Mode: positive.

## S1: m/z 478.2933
184.074/1.000 <C5H15NO4P+>,
125.000/0.829 <C2H6O4P+>,
86.096/0.794 <C5H12N+>,
337.275/0.529 <C21H37O3+>,
104.107/0.457 <C5H14NO+>,
98.985/0.228 <H4O4P+>,
81.071/0.209 <C6H9+>,
478.287/0.146 <C23H45NO7P+ precursor>,
95.087/0.126 <C7H11+>,
123.054/0.115,
119.088/0.087,
306.282/0.084 <C20H36NO+>,
338.284/0.075 <C17H41NO3P+>,
79.054/0.060 <C6H7+>,
124.016/0.052 <C2H7NO3P+>,
143.011/0.049 <C2H8O5P+>,
91.055/0.048 <C7H7+>,
299.267/0.046,
97.067/0.046,
308.292/0.046 <C20H38NO+>,
126.004/0.044,
155.015/0.041,
464.312/0.041,
105.110/0.040,
80.049/0.036,
116.998/0.035,
121.098/0.035,
93.069/0.035,
335.248/0.033,
258.110/0.032,
333.211/0.030,
227.144/0.028,
83.084/0.027,
123.114/0.026,
106.039/0.026,
155.082/0.026
Assignment: Ion formula C23H45NO7P+; adduct and structure open. Class: Glycerophospholipids. (p = 1.00). Retention 3.4 min.

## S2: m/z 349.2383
129.070/1.000 <C10H9+>,
79.055/0.775 <C6H7+>,
91.055/0.735 <C7H7+>,
105.046/0.546,
128.060/0.513,
105.070/0.470 <C8H9+>,
93.069/0.447 <C7H9+>,
117.070/0.397 <C9H9+>,
121.102/0.371 <C9H13+>,
81.034/0.351 <C5H5O+>,
81.071/0.341 <C6H9+>,
119.086/0.318 <C9H11+>,
145.064/0.314 <C10H9O+>,
95.086/0.311 <C7H11+>,
161.096/0.295 <C11H13O+>,
136.061/0.265,
77.040/0.258,
137.061/0.258 <C8H9O2+>,
171.117/0.245 <C13H15+>,
133.101/0.238 <C10H13+>,
133.067/0.229,
116.059/0.222,
85.064/0.219 <C5H9O+>,
159.121/0.212,
217.124/0.205 <C14H17O2+>,
107.048/0.199 <C7H7O+>,
123.043/0.195 <C7H7O2+>,
141.070/0.195 <C11H9+>,
148.090/0.189,
201.095/0.185,
115.055/0.172 <C9H7+>,
143.090/0.172,
154.071/0.162,
347.193/0.162,
157.105/0.159,
155.059/0.156
Assignment: Ion formula C21H33O4+; adduct and structure open. (p = 1.00). Retention 3.4 min.
Ranked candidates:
- Arbaprostil, CCCCCC(C)(O)C=CC1C(O)CC(=O)C1CC=CCCCC(=O)O as [M+H-H2O]+: 30%
- Prostaglandin D2 methyl ester, CCCCCC(O)C=CC1C(=O)CC(O)C1CC=CCCCC(=O)OC as [M+H-H2O]+: 9%
- .DELTA.17-U-46619, CCC=CCC(O)C=CC1C2CC(CO2)C1CC=CCCCC(=O)O as [M+H]+: 4%
- not listed: 57%

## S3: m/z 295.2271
79.053/1.000 <C6H7+>,
105.071/0.943 <C8H9+>,
293.210/0.895,
81.072/0.781,
95.085/0.631 <C7H11+>,
91.055/0.620 <C7H7+>,
81.032/0.546,
93.069/0.534 <C7H9+>,
121.065/0.466 <C8H9O+>,
125.000/0.433,
119.085/0.385 <C9H11+>,
151.112/0.381 <C10H15O+>,
277.216/0.381 <C18H29O2+>,
83.051/0.360,
95.050/0.356 <C6H7O+>,
108.057/0.344,
117.069/0.328 <C9H9+>,
83.087/0.287 <C6H11+>,
122.070/0.287,
107.050/0.283 <C7H7O+>,
145.107/0.283,
163.113/0.275 <C11H15O+>,
164.119/0.255,
115.052/0.223,
123.078/0.215,
121.100/0.206 <C9H13+>,
144.100/0.206,
109.103/0.178,
155.147/0.174,
103.054/0.170 <C8H7+>,
161.134/0.170,
154.965/0.166,
97.102/0.154 <C7H13+>,
119.061/0.154,
87.099/0.150,
127.115/0.150
Assignment: Ion formula C18H31O3+; adduct and structure open. (p = 1.00). Retention 3.4 min.

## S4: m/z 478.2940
184.073/1.000 <C5H15NO4P+>,
104.108/0.637 <C5H14NO+>,
125.000/0.588 <C2H6O4P+>,
86.096/0.531 <C5H12N+>,
337.276/0.513 <C21H37O3+>,
81.070/0.232 <C6H9+>,
98.985/0.214 <H4O4P+>,
478.292/0.208 <C23H45NO7P+ precursor>,
105.071/0.130 <C8H9+>,
95.085/0.126 <C7H11+>,
338.280/0.118,
306.283/0.110,
79.056/0.108 <C6H7+>,
119.085/0.082 <C9H11+>,
155.011/0.070 <C3H8O5P+>,
93.070/0.068 <C7H9+>,
123.054/0.068,
83.084/0.066 <C6H11+>,
240.103/0.063 <C15H14NO2+>,
91.053/0.058 <C7H7+>,
417.248/0.051,
133.064/0.051 <C9H9O+>,
173.129/0.048,
97.101/0.047 <C7H13+>,
335.262/0.045,
123.083/0.044,
258.119/0.044,
173.020/0.043 <C3H10O6P+>,
92.061/0.039,
337.210/0.039,
185.074/0.038,
130.076/0.038,
296.034/0.038,
124.057/0.037,
460.293/0.036,
202.035/0.035
Assignment: Ion formula C23H45NO7P+; adduct and structure open. Class: Glycerophospholipids. (p = 1.00). Retention 3.4 min.

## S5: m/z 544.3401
184.074/1.000 <C5H15NO4P+>,
86.096/0.629 <C5H12N+>,
125.000/0.475 <C2H6O4P+>,
104.107/0.369 <C5H14NO+>,
544.340/0.085 <C28H51NO7P+ precursor>,
185.077/0.080,
98.984/0.065 <H4O4P+>,
483.249/0.041,
79.054/0.037,
81.070/0.035,
87.100/0.032,
95.085/0.031,
91.055/0.026,
105.110/0.025,
105.068/0.024,
93.070/0.018,
133.101/0.018,
526.326/0.018,
163.015/0.017,
484.248/0.016,
258.107/0.015,
166.062/0.013,
126.005/0.013,
119.083/0.012
Assignment: Level 3: LPC 20:4 | C28H50NO7P | [M+H]+. Double-bond position and branching are not determined. Retention 3.4 min.

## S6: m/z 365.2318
91.054/1.000 <C7H7+>,
105.068/0.667 <C8H9+>,
365.233/0.563 <C21H33O5+ precursor>,
81.068/0.485,
79.052/0.424,
117.070/0.376 <C9H9+>,
93.070/0.343 <C7H9+>,
145.099/0.318,
105.044/0.294,
107.051/0.285 <C7H7O+>,
159.082/0.282 <C11H11O+>,
131.084/0.264 <C10H11+>,
363.219/0.251,
149.060/0.233 <C9H9O2+>,
137.094/0.227,
141.069/0.218 <C11H9+>,
80.056/0.212,
145.068/0.203,
103.055/0.176 <C8H7+>,
143.087/0.176 <C11H11+>,
169.073/0.176,
121.065/0.173 <C8H9O+>,
183.117/0.167 <C14H15+>,
93.033/0.151 <C6H5O+>,
109.066/0.151 <C7H9O+>,
133.063/0.139,
121.102/0.136 <C9H13+>,
95.048/0.133 <C6H7O+>,
95.088/0.127,
129.075/0.127,
164.077/0.121,
167.109/0.121,
191.104/0.121,
203.143/0.121 <C14H19O+>,
263.183/0.118 <C13H27O5+>,
171.075/0.115
Assignment: Ion formula C21H33O5+; adduct and structure open. (p = 0.97). Retention 3.4 min.

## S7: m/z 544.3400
184.074/1.000 <C5H15NO4P+>,
86.097/0.634 <C5H12N+>,
125.000/0.469 <C2H6O4P+>,
104.107/0.376 <C5H14NO+>,
98.984/0.091 <H4O4P+>,
185.076/0.079,
544.343/0.070 <C28H51NO7P+ precursor>,
483.246/0.051,
87.100/0.048,
166.062/0.030,
81.071/0.028,
79.055/0.023,
93.070/0.023,
91.052/0.019,
484.254/0.018,
133.103/0.016,
258.112/0.016,
119.086/0.016,
129.071/0.015,
109.102/0.014,
526.327/0.014,
117.072/0.012,
107.090/0.012,
527.334/0.012,
116.997/0.011,
184.026/0.010,
542.323/0.010
Assignment: [M+H]+ of LPC 20:4, C28H50NO7P (rule-based lipid annotation). Retention 3.4 min.

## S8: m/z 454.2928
313.274/1.000 <C19H37O3+>,
454.294/0.219 <C21H45NO7P+ precursor>,
282.279/0.210 <C18H36NO+>,
314.277/0.148,
81.070/0.112 <C6H9+>,
98.984/0.105 <H4O4P+>,
436.280/0.102 <C21H43NO6P+>,
85.102/0.080 <C6H13+>,
95.085/0.061 <C7H11+>,
173.021/0.045 <C3H10O6P+>,
393.241/0.032,
109.103/0.027,
257.241/0.023,
98.062/0.021,
239.235/0.020,
281.263/0.020,
125.000/0.019,
283.284/0.019,
449.199/0.018,
112.075/0.017,
125.131/0.017,
311.008/0.017,
131.088/0.017,
322.107/0.017,
394.153/0.015,
86.103/0.015,
174.056/0.015,
315.267/0.015,
139.990/0.014,
437.293/0.014,
79.057/0.014,
228.991/0.014,
262.179/0.014,
106.033/0.013,
273.241/0.013,
221.227/0.013
Assignment: Fragments are those of a lysophosphatidylethanolamine. Mass fits LPE 16:0, C21H44NO7P, as [M+H]+. The spectrum gives chain length, not branching or attachment site. Retention 3.5 min.

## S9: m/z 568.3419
184.074/1.000 <C5H15NO4P+>,
125.000/0.614 <C2H6O4P+>,
86.097/0.479 <C5H12N+>,
104.107/0.403 <C5H14NO+>,
87.100/0.065,
91.054/0.051 <C7H7+>,
185.078/0.043,
568.339/0.032 <C30H51NO7P+ precursor>,
105.070/0.025,
258.112/0.025,
186.077/0.024,
79.055/0.021,
121.100/0.017,
133.098/0.017,
83.063/0.016,
166.061/0.014,
241.099/0.014,
227.041/0.014,
519.140/0.014,
105.043/0.013,
126.001/0.013,
131.089/0.013,
200.933/0.012,
107.084/0.012,
195.185/0.012,
116.018/0.011,
160.094/0.011,
426.286/0.011,
202.986/0.010,
81.069/0.010,
85.973/0.010,
147.082/0.010
Assignment: [M+H]+ of LPC 22:6, C30H50NO7P (rule-based lipid annotation). Double-bond position and branching are not determined. Retention 3.5 min.

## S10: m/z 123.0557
123.056/1.000 <C6H7N2O+ precursor>,
80.049/0.670 <C5H6N+>,
96.045/0.143 <C5H6NO+>,
78.034/0.142 <C5H4N+>,
105.045/0.027,
81.051/0.021,
79.043/0.020,
105.068/0.019,
92.058/0.011,
92.935/0.010,
111.033/0.009
Assignment: C6H6N2O, seen as [M+H]+; assigned to Nicotinamide, NC(=O)c1cccnc1. Class: Pyridines and derivatives. (p = 0.91). Retention 3.5 min.
Ranked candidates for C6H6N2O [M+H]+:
- Nicotinamide, NC(=O)c1cccnc1: 91%
- not listed: 9%

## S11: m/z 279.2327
81.070/1.000 <C6H9+>,
95.086/0.590 <C7H11+>,
79.052/0.233,
93.068/0.167,
105.046/0.162,
121.102/0.119 <C9H13+>,
83.083/0.104,
94.073/0.100,
119.084/0.100,
152.062/0.098,
107.088/0.095,
125.003/0.095,
166.076/0.088,
118.921/0.085,
190.956/0.083,
97.107/0.082,
104.112/0.078,
117.071/0.076 <C9H9+>,
179.079/0.076,
80.059/0.075,
149.133/0.075 <C11H17+>,
94.965/0.070,
119.061/0.064,
83.049/0.060 <C5H7O+>,
109.100/0.060 <C8H13+>,
106.048/0.059,
224.131/0.059,
77.039/0.057 <C6H5+>,
172.949/0.057,
167.089/0.056,
92.062/0.054,
135.081/0.054 <C9H11O+>,
163.116/0.054,
97.061/0.053,
191.086/0.053,
131.080/0.051
Assignment: Ion formula C18H31O2+; adduct and structure open. (p = 0.99). Retention 3.6 min.

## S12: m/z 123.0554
123.055/1.000 <C6H7N2O+ precursor>,
80.049/0.607 <C5H6N+>,
96.045/0.142 <C5H6NO+>,
78.034/0.111 <C5H4N+>,
105.046/0.019,
79.039/0.014,
111.031/0.012,
97.084/0.009,
94.027/0.009,
95.061/0.008
Assignment: C6H6N2O, seen as [M+H]+; assigned to Nicotinamide, NC(=O)c1cccnc1. Class: Pyridines and derivatives. (p = 0.91). Retention 3.6 min.
Ranked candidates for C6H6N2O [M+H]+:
- Nicotinamide, NC(=O)c1cccnc1: 91%
- not listed: 9%

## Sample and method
Organism or sample type: Mus musculus
Acquired on: maXis
Preparation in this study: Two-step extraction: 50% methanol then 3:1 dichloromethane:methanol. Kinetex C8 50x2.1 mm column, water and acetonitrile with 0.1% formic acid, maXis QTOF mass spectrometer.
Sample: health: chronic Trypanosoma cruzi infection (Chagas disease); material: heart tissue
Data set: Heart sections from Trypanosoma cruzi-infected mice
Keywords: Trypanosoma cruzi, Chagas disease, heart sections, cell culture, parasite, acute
